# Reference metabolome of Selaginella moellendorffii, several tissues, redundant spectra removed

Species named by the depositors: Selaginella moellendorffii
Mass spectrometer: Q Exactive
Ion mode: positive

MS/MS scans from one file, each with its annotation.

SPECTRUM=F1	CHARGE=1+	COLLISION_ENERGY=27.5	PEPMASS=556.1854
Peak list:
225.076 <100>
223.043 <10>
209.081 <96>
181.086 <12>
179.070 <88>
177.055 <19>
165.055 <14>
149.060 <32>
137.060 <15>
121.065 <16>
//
The ion is C25H34NO11S+.
Peak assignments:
  225.076 C11H13O5+
  223.043 C11H11O3S+
  209.081 C11H13O4+
  181.086 C10H13O3+
  179.070 C10H11O3+
  177.055 C10H9O3+
  165.055 C9H9O3+
  149.060 C9H9O2+
  137.060 C8H9O2+
  121.065 C8H9O+

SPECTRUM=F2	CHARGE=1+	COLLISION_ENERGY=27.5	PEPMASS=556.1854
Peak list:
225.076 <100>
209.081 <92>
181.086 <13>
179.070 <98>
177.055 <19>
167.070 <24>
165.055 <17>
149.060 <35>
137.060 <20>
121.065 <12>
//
The ion is C25H34NO11S+.
Peak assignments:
  225.076 C11H13O5+
  209.081 C11H13O4+
  181.086 C10H13O3+
  179.070 C10H11O3+
  177.055 C10H9O3+
  167.070 C9H11O3+
  165.055 C9H9O3+
  149.060 C9H9O2+
  137.060 C8H9O2+
  121.065 C8H9O+

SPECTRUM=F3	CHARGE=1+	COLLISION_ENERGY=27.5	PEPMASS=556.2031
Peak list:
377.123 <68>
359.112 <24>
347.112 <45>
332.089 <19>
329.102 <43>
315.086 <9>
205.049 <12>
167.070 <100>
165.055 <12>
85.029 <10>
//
Likely formula C25H30O13 ([M+NH4]+, ion C25H34NO13+).
Peak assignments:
  377.123 C19H21O8+ (C6H13NO5 lost)
  359.112 C19H19O7+ (C6H15NO6 lost)
  347.112 C18H19O7+
  332.089 C17H16O7+•
  329.102 C18H17O6+
  315.086 C17H15O6+
  205.049 C11H9O4+
  167.070 C9H11O3+
  165.055 C9H9O3+
  85.029 C4H5O2+

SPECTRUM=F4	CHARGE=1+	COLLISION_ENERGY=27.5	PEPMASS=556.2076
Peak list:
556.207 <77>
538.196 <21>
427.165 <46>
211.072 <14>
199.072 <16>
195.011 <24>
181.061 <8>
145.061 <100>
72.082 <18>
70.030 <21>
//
Likely formula C23H33N5O9S ([M+H]+, ion C23H34N5O9S+). Likely class: Carboxylic acids and derivatives.
Peak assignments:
  556.207 precursor
  538.196 C23H32N5O8S+ (H2O lost)
  427.165 C18H27N4O6S+ (C5H7NO3 lost)
  211.072 C9H11N2O4+
  199.072 C8H11N2O4+
  195.011 C9H7O3S+
  181.061 C8H9N2O3+
  145.061 C5H9N2O3+
  72.082 C4H10N+
  70.030 C3H4NO+

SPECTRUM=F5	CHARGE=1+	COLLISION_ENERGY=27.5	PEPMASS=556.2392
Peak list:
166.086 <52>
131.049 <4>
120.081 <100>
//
Precursor ion composition C26H38NO12+; no structure assigned.
Peak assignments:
  166.086 C9H12NO2+
  131.049 C9H7O+
